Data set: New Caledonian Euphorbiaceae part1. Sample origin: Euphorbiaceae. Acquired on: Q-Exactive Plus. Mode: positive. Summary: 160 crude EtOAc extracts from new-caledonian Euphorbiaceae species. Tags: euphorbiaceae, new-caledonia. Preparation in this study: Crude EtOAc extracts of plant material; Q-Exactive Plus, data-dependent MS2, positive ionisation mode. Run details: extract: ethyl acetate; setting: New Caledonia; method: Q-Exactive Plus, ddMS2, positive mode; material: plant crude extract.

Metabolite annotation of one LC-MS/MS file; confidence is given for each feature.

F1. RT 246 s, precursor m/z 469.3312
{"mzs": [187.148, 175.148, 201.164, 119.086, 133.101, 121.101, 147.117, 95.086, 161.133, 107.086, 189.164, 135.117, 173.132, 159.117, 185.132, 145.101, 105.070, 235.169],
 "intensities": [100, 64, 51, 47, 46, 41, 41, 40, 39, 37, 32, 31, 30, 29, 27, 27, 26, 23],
 "assignment": ["C14H19+", "C13H19+", "", "C9H11+", "", "", "", "C7H11+", "C12H17+", "C8H11+", "C14H21+", "", "C13H17+", "C12H15+", "", "C11H13+", "C8H9+", ""]}
Level 3: C30H44O4 | [M+H]+ | CC1(C(=O)O)CCC2(C)CCC3(C)C(=C2C1)CC(=O)C1C2(C)CCC(=O)C(C)(C)C2CCC13C or isomer

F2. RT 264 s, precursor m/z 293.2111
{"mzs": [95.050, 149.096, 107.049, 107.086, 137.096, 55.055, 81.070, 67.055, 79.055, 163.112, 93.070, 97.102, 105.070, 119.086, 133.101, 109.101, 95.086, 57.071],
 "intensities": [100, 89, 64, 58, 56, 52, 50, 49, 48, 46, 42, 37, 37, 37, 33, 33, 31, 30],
 "assignment": ["C6H7O+ loss of C12H22O2", "C10H13O+ loss of C8H16O2", "C7H7O+ loss of C11H22O2", "C8H11+ loss of C10H18O3", "C9H13O+ loss of C9H16O2", "C4H7+", "C6H9+", "C5H7+", "C6H7+", "C11H15O+ loss of C7H14O2", "C7H9+", "C7H13+ loss of C11H16O3", "C8H9+ loss of C10H20O3", "C9H11+ loss of C9H18O3", "", "C8H13+ loss of C10H16O3", "C7H11+ loss of C11H18O3", ""]}
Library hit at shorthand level: FA 18:3;O2 | C18H30O4 | [M+H-H2O]+. Only the carbons, unsaturation and extra oxygens of the chain are known. (fatty acid)

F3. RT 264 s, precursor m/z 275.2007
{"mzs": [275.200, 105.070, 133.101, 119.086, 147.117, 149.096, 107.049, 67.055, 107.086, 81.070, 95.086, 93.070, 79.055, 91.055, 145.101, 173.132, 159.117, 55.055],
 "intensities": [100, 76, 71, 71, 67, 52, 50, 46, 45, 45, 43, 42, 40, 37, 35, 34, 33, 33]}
Unassigned.

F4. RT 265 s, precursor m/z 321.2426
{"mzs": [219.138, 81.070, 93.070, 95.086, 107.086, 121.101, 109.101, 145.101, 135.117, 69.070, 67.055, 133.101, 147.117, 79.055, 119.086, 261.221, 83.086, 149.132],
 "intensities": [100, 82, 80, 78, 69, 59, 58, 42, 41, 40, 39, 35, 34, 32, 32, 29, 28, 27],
 "assignment": ["C14H19O2+ loss of C6H14O", "C6H9+", "C7H9+", "C7H11+", "C8H11+", "", "C8H13+", "C11H13+ loss of C9H20O3", "", "C5H9+", "C5H7+", "", "", "C6H7+", "C9H11+", "C18H29O+ loss of C2H4O2", "C6H11+", "C11H17+ loss of C9H16O3"]}
Best formula C20H32O3 as [M+H]+; not identified further.

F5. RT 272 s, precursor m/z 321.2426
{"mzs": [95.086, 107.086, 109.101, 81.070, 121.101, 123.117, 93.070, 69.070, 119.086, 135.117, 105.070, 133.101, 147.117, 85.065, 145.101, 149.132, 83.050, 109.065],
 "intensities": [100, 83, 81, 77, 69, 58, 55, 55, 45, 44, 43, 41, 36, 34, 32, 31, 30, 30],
 "assignment": ["C7H11+", "C8H11+", "C8H13+", "C6H9+", "", "", "C7H9+", "C5H9+", "C9H11+", "", "C8H9+", "", "", "C5H9O+", "C11H13+ loss of C9H20O3", "C11H17+ loss of C9H16O3", "C5H7O+", "C7H9O+"]}
Level 3: C20H32O3 | [M+H]+ | 5-(1,2,4a,5-tetramethyl-7-oxo-3,4,8,8a-tetrahydro-2H-naphthalen-1-yl)-3-methylpentanoic acid or isomer | CC1=CC(=O)CC2C1(C)CCC(C)C2(C)CCC(C)CC(=O)O Alternative with the same formula: Grindelic acid (CC1=CCC2C(C)(C)CCCC2(C)C12CCC(C)(CC(=O)O)O2). Class: Prenol lipids.

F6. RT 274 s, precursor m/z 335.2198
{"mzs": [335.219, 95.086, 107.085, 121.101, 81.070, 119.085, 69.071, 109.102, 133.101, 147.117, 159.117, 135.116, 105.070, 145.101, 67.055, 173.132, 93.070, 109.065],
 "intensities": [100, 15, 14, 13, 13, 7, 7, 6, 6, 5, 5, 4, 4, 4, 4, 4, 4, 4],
 "assignment": ["C20H31O4+ precursor", "C7H11+", "C8H11+", "", "C6H9+", "C9H11+", "C5H9+", "C8H13+", "", "", "C12H15+ loss of C8H16O4", "", "C8H9+", "C11H13+ loss of C9H18O4", "C5H7+", "C13H17+ loss of C7H14O4", "C7H9+", "C7H9O+"]}
C20H30O4, [M+H]+: 7-hydroxy-1,4a-dimethyl-9-oxo-7-propan-2-yl-2,3,4,4b,5,6,10,10a-octahydrophenanthrene-1-carboxylic acid or an isomer (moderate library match). CC(C)C1(O)C=C2C(=O)CC3C(C)(C(=O)O)CCCC3(C)C2CC1. Class: Prenol lipids.

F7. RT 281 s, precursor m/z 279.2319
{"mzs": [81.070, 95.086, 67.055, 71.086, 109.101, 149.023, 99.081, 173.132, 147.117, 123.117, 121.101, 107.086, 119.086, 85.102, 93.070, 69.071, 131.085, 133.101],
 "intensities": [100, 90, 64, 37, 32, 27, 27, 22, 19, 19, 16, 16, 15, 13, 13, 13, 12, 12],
 "assignment": ["C6H9+ loss of C12H22O2", "C7H11+ loss of C11H20O2", "C5H7+", "C5H11+", "C8H13+ loss of C10H18O2", "", "C6H11O+ loss of C12H20O", "", "", "", "", "C8H11+ loss of C10H20O2", "C9H11+ loss of C9H20O2", "C6H13+ loss of C12H18O2", "C7H9+ loss of C11H22O2", "C5H9+", "C10H11+ loss of C8H20O2", ""]}
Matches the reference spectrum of FA 18:2;O: C18H32O3, ion [M+H-H2O]+. Belongs to fatty acid.

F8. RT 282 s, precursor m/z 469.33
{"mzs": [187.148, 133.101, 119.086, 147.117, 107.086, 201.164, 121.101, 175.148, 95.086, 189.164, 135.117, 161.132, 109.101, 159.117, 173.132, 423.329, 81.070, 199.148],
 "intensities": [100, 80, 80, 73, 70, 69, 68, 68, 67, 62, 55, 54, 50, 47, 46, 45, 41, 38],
 "assignment": ["C14H19+", "", "C9H11+", "", "C8H11+", "", "", "C13H19+", "C7H11+", "C14H21+", "", "C12H17+", "C8H13+", "C12H15+", "C13H17+", "", "C6H9+", "C15H19+"]}
[M+H]+ of C30H44O4; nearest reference CC1(C(=O)O)CCC2(C)CCC3(C)C(=C2C1)CC(=O)C1C2(C)CCC(=O)C(C)(C)C2CCC13C, or a close isomer.

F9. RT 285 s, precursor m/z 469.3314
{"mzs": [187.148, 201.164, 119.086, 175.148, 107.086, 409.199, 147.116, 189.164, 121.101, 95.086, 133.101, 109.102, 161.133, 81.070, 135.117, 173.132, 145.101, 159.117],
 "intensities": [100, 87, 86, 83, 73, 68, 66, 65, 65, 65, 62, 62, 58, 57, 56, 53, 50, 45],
 "assignment": ["C14H19+", "", "C9H11+", "C13H19+", "C8H11+", "", "", "C14H21+", "", "C7H11+", "", "C8H13+", "C12H17+", "C6H9+", "", "C13H17+", "C11H13+", "C12H15+"]}
C30H44O4, [M+H]+: CC1(C(=O)O)CCC2(C)CCC3(C)C(=C2C1)CC(=O)C1C2(C)CCC(=O)C(C)(C)C2CCC13C or an isomer (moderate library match).

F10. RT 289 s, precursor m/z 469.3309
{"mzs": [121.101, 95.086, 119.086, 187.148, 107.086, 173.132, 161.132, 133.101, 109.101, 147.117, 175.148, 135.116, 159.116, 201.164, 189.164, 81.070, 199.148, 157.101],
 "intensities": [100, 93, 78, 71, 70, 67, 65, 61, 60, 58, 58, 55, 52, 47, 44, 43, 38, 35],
 "assignment": ["", "C7H11+", "C9H11+", "C14H19+", "C8H11+", "C13H17+", "C12H17+", "", "C8H13+", "", "C13H19+", "", "C12H15+", "", "C14H21+", "C6H9+", "C15H19+", "C12H13+"]}
Level 3: C30H44O4 | [M+H]+ | CC1(C(=O)O)CCC2(C)CCC3(C)C(=C2C1)CC(=O)C1C2(C)CCC(=O)C(C)(C)C2CCC13C or isomer

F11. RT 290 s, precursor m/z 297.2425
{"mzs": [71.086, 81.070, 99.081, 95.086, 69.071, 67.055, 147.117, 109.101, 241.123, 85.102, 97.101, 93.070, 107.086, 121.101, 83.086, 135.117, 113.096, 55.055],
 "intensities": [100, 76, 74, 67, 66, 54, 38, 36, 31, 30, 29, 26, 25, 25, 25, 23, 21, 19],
 "assignment": ["C5H11+", "C6H9+", "C6H11O+ loss of C12H22O2", "C7H11+", "C5H9+", "C5H7+", "", "C8H13+ loss of C10H20O3", "", "C6H13+", "C7H13+", "C7H9+", "C8H11+ loss of C10H22O3", "", "C6H11+", "", "C7H13O+ loss of C11H20O2", "C4H7+"]}
[M+H-H2O]+ of FA 18:1;O2, C18H34O4; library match, given at the level the spectrum supports. Only the carbons, unsaturation and extra oxygens of the chain are known. Compound class: fatty acid.

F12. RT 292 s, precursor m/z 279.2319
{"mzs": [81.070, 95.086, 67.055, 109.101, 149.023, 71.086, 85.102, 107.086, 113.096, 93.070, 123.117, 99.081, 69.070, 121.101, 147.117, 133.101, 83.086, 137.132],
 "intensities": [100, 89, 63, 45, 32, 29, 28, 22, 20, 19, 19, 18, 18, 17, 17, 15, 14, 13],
 "assignment": ["C6H9+ loss of C12H22O2", "C7H11+ loss of C11H20O2", "C5H7+", "C8H13+ loss of C10H18O2", "", "C5H11+", "C6H13+ loss of C12H18O2", "C8H11+ loss of C10H20O2", "C7H13O+ loss of C11H18O", "C7H9+ loss of C11H22O2", "", "C6H11O+ loss of C12H20O", "C5H9+", "", "", "", "C6H11+ loss of C12H20O2", "C10H17+ loss of C8H14O2"]}
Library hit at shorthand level: FA 18:2;O | C18H32O3 | [M+H-H2O]+. Class: fatty acid.

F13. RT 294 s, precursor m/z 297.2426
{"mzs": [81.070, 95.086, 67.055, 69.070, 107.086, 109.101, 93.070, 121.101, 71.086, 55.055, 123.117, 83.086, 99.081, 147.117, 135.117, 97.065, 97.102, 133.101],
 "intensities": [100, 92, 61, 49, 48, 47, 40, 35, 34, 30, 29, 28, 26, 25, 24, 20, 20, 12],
 "assignment": ["C6H9+", "C7H11+", "C5H7+", "C5H9+", "C8H11+ loss of C10H22O3", "C8H13+ loss of C10H20O3", "C7H9+", "", "C5H11+", "C4H7+", "", "C6H11+", "C6H11O+ loss of C12H22O2", "", "", "C6H9O+", "C7H13+", ""]}
[M+H]+ of FA 18:2;O, C18H32O3; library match, given at the level the spectrum supports. Belongs to fatty acid.

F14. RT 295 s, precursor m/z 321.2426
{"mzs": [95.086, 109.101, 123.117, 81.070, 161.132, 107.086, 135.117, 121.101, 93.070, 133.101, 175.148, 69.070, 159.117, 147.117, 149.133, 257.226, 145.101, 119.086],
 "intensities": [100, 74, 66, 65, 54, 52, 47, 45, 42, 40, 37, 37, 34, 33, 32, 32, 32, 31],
 "assignment": ["C7H11+", "C8H13+", "", "C6H9+", "", "C8H11+", "", "", "C7H9+", "", "C13H19+ loss of C7H14O3", "C5H9+", "C12H15+ loss of C8H18O3", "", "C11H17+ loss of C9H16O3", "C19H29+ loss of CH2O2 + H2O", "C11H13+ loss of C9H20O3", "C9H11+"]}
C20H32O3, [M+H]+: CC1=CCC(C(C)(C)O)CCC(C)=CCCC(C(=O)O)=CCC1 or an isomer (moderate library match). Compound class: Lipids and lipid-like molecules > Prenol lipids.

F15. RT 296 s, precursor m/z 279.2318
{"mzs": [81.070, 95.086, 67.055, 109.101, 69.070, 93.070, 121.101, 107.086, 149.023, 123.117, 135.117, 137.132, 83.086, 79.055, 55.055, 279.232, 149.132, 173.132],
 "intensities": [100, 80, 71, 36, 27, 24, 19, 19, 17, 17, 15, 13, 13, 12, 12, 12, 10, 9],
 "assignment": ["C6H9+ loss of C12H22O2", "C7H11+ loss of C11H20O2", "C5H7+", "C8H13+ loss of C10H18O2", "C5H9+", "C7H9+ loss of C11H22O2", "", "C8H11+ loss of C10H20O2", "", "", "", "C10H17+ loss of C8H14O2", "C6H11+ loss of C12H20O2", "C6H7+", "C4H7+", "C18H31O2+ precursor", "C11H17+ loss of C7H14O2", ""]}
C18H32O3, seen as [M+H-H2O]+: FA 18:2;O. Class: fatty acid.

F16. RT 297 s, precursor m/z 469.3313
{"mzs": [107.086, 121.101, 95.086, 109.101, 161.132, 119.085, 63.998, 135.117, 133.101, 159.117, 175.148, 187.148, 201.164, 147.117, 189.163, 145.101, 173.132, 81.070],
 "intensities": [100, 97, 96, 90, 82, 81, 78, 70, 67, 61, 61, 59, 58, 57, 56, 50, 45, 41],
 "assignment": ["C8H11+", "", "C7H11+", "C8H13+", "C12H17+", "C9H11+", "", "", "", "C12H15+", "C13H19+", "C14H19+", "", "", "C14H21+", "C11H13+", "C13H17+", "C6H9+"]}
C30H44O4, [M+H]+: CC1(C)C(=O)CCC2(C)C1CCC1(C)C2C(=O)CC2=C3CC(C)(C(=O)O)CCC3(C)CCC21C or an isomer (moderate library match).

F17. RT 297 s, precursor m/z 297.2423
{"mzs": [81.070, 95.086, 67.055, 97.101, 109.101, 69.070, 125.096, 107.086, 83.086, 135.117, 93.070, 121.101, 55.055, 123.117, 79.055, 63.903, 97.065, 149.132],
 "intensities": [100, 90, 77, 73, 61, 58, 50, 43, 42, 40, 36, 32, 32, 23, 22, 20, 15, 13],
 "assignment": ["C6H9+", "C7H11+", "C5H7+", "C7H13+", "C8H13+ loss of C10H20O3", "C5H9+", "C8H13O+ loss of C10H20O2", "C8H11+ loss of C10H22O3", "C6H11+", "", "C7H9+", "", "C4H7+", "", "C6H7+", "", "C6H9O+", "C11H17+ loss of C7H16O3"]}
FA 18:1;O2, C18H34O4, [M+H-H2O]+ (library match). Class: fatty acid.

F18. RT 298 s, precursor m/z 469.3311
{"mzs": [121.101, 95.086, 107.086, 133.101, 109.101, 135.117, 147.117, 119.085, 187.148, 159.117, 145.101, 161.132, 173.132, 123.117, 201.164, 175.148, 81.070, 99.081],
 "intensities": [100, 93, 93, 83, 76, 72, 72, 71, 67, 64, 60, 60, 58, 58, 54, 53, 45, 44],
 "assignment": ["", "C7H11+", "C8H11+", "", "C8H13+", "", "", "C9H11+", "C14H19+", "C12H15+", "C11H13+", "C12H17+", "C13H17+", "", "", "C13H19+", "C6H9+", ""]}
C30H44O4, [M+H]+: CC1(C(=O)O)CCC2(C)CCC3(C)C(=C2C1)CC(=O)C1C2(C)CCC(=O)C(C)(C)C2CCC13C or an isomer (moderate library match).

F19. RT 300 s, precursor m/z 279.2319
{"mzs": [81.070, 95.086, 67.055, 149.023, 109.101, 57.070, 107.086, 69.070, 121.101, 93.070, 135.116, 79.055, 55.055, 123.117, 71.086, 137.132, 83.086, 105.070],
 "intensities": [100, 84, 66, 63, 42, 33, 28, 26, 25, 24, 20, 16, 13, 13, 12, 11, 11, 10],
 "assignment": ["C6H9+ loss of C12H22O2", "C7H11+ loss of C11H20O2", "C5H7+", "", "C8H13+ loss of C10H18O2", "C4H9+", "C8H11+ loss of C10H20O2", "C5H9+", "", "C7H9+ loss of C11H22O2", "", "C6H7+", "C4H7+", "", "C5H11+", "C10H17+ loss of C8H14O2", "C6H11+ loss of C12H20O2", "C8H9+ loss of C10H22O2"]}
C18H32O3, seen as [M+H-H2O]+: FA 18:2;O. (fatty acid)

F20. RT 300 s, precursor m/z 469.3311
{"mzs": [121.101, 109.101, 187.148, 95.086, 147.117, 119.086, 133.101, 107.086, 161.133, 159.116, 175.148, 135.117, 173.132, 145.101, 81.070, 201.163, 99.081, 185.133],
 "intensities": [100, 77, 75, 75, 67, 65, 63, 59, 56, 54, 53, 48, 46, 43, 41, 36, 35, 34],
 "assignment": ["", "C8H13+", "C14H19+", "C7H11+", "", "C9H11+", "", "C8H11+", "C12H17+", "C12H15+", "C13H19+", "", "C13H17+", "C11H13+", "C6H9+", "", "", ""]}
[M+H]+ of C30H44O4; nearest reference CC1(C(=O)O)CCC2(C)CCC3(C)C(=C2C1)CC(=O)C1C2(C)CCC(=O)C(C)(C)C2CCC13C, or a close isomer.

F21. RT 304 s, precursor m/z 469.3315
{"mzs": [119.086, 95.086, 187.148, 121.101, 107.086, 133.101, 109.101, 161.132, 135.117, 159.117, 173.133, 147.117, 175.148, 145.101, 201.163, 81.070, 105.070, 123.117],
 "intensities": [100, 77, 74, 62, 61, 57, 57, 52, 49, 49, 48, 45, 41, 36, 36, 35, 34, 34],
 "assignment": ["C9H11+", "C7H11+", "C14H19+", "", "C8H11+", "", "C8H13+", "C12H17+", "", "C12H15+", "C13H17+", "", "C13H19+", "C11H13+", "", "C6H9+", "C8H9+", ""]}
C30H44O4, [M+H]+: CC1(C(=O)O)CCC2(C)CCC3(C)C(=C2C1)CC(=O)C1C2(C)CCC(=O)C(C)(C)C2CCC13C or an isomer (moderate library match).

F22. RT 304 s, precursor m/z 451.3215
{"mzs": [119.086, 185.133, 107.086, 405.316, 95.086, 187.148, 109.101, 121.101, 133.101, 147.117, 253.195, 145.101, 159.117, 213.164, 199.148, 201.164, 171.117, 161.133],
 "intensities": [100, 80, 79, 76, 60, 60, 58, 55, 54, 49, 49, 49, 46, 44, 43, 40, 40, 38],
 "assignment": ["C9H11+", "C14H17+", "C8H11+", "C29H41O+ loss of CH2O2", "", "C14H19+", "", "", "", "", "C19H25+ loss of C11H18O3", "C11H13+", "C12H15+", "C16H21+", "C15H19+", "C15H21+", "C13H15+", "C12H17+"]}
Tentative: Dysolenticin B (C30H42O3, [M+H]+), CC(C)=CC1C=C(C2CCC3(C)C4=CCC5C(C)(C)C(=O)CCC5(C)C4CCC23C)C(=O)O1, or a close isomer. Belongs to Lipids and lipid-like molecules > Prenol lipids.

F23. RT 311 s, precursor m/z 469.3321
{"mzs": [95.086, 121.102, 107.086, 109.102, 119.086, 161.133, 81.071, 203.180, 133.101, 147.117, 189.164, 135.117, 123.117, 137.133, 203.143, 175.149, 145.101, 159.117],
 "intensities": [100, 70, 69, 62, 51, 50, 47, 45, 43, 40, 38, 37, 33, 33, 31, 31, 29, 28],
 "assignment": ["C7H11+", "", "C8H11+", "C8H13+", "C9H11+", "C12H17+", "C6H9+", "", "", "", "C14H21+", "", "", "", "", "C13H19+", "C11H13+", "C12H15+"]}
C30H44O4, [M+H]+: CC1(C(=O)O)CCC2(C)CCC3(C)C(=C2C1)CC(=O)C1C2(C)CCC(=O)C(C)(C)C2CCC13C or an isomer (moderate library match).

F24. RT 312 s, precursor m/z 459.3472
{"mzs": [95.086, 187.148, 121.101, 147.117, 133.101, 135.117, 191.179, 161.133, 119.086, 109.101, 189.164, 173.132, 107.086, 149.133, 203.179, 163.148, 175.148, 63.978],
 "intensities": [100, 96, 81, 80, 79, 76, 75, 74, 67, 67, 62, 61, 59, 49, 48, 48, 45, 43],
 "assignment": ["C7H11+", "C14H19+", "", "", "", "", "C14H23+", "C12H17+", "C9H11+", "C8H13+", "C14H21+", "C13H17+", "C8H11+", "C11H17+", "C15H23+", "C12H19+", "C13H19+", ""]}
Neutral formula C29H46O4 ([M+H]+); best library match Platanic acid, SMILES C1CC(O)C(C)(C)C2CCC3(C)C(CCC4C5C(C(C)=O)CCC5(C(=O)O)CCC43C)C12C. Class: Steroids and steroid derivatives.

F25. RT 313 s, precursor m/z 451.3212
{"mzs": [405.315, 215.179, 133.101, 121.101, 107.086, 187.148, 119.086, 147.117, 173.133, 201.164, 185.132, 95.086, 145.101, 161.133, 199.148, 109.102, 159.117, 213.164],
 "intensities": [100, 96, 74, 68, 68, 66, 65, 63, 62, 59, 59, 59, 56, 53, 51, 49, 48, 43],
 "assignment": ["C29H41O+ loss of CH2O2", "C16H23+", "", "", "C8H11+", "C14H19+", "C9H11+", "", "C13H17+", "C15H21+", "C14H17+", "", "C11H13+", "C12H17+", "C15H19+", "", "C12H15+", "C16H21+"]}
Formula C30H42O3, ion [M+H]+. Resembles Dysolenticin B (CC(C)=CC1C=C(C2CCC3(C)C4=CCC5C(C)(C)C(=O)CCC5(C)C4CCC23C)C(=O)O1) but not peak for peak; possibly an isomer. Compound class: Prenol lipids.

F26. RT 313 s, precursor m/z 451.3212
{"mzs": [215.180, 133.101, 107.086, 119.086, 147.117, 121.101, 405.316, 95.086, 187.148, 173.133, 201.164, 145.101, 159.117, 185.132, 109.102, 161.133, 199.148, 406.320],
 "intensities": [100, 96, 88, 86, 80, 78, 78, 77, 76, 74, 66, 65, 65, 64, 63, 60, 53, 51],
 "assignment": ["C16H23+", "", "C8H11+", "C9H11+", "", "", "C29H41O+ loss of CH2O2", "", "C14H19+", "C13H17+", "C15H21+", "C11H13+", "C12H15+", "C14H17+", "", "C12H17+", "C15H19+", ""]}
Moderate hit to Dysolenticin B, CC(C)=CC1C=C(C2CCC3(C)C4=CCC5C(C)(C)C(=O)CCC5(C)C4CCC23C)C(=O)O1; C30H42O3 as [M+H]+. The formula is firmer than the structure. Class: Lipids and lipid-like molecules / Prenol lipids.

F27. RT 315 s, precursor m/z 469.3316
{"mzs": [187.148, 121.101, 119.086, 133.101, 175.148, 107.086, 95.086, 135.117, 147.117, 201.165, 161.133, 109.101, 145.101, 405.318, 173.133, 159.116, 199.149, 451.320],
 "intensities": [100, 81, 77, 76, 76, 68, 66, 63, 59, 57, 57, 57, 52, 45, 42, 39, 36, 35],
 "assignment": ["C14H19+", "", "C9H11+", "", "C13H19+", "C8H11+", "C7H11+", "", "", "", "C12H17+", "C8H13+", "C11H13+", "", "C13H17+", "C12H15+", "C15H19+", "C30H43O3+ loss of H2O"]}
[M+H]+ of C30H44O4; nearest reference CC1(C(=O)O)CCC2(C)CCC3(C)C(=C2C1)CC(=O)C1C2(C)CCC(=O)C(C)(C)C2CCC13C, or a close isomer.

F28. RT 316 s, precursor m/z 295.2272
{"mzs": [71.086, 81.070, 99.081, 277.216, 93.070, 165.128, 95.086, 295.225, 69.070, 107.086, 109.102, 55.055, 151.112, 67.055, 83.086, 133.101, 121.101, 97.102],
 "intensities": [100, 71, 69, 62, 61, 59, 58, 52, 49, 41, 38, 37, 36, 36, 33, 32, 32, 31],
 "assignment": ["C5H11+", "C6H9+", "C6H11O+ loss of C12H20O2", "C18H29O2+ loss of H2O", "C7H9+", "C11H17O+ loss of C7H14O2", "C7H11+", "C18H31O3+ precursor", "C5H9+", "C8H11+ loss of C10H20O3", "C8H13+ loss of C10H18O3", "C4H7+", "C10H15O+ loss of C8H16O2", "C5H7+", "C6H11+", "", "", "C7H13+ loss of C11H18O3"]}
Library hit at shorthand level: FA 18:3;O | C18H30O3 | [M+H]+. The places of the oxygens and of any double bond are not determined. (fatty acid)

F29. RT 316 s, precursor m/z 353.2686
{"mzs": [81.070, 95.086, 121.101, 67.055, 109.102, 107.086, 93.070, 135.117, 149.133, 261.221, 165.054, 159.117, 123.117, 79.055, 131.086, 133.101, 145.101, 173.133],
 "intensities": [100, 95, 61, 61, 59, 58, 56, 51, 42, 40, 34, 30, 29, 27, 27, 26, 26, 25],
 "assignment": ["C6H9+", "C7H11+", "", "C5H7+", "C8H13+", "C8H11+", "C7H9+", "", "C11H17+", "C18H29O+ loss of C3H8O3", "", "C12H15+ loss of C9H22O4", "", "C6H7+", "C10H11+", "", "C11H13+", "C13H17+ loss of C8H20O4"]}
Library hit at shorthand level: MG 18:3 | C21H36O4 | [M+H]+. Belongs to monoacylglycerol.
